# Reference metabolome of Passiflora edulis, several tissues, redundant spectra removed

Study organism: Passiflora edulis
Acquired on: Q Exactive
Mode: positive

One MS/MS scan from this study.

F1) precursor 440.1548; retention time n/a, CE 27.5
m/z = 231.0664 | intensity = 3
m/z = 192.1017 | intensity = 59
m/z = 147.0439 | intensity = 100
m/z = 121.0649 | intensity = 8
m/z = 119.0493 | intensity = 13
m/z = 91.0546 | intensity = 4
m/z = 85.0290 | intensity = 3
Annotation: Tentative composition C20H26NO10+.
Assigned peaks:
  192.1017 = C11H14NO2+
  147.0439 = C9H7O2+
  121.0649 = C8H9O+
  119.0493 = C8H7O+
  91.0546 = C7H7+
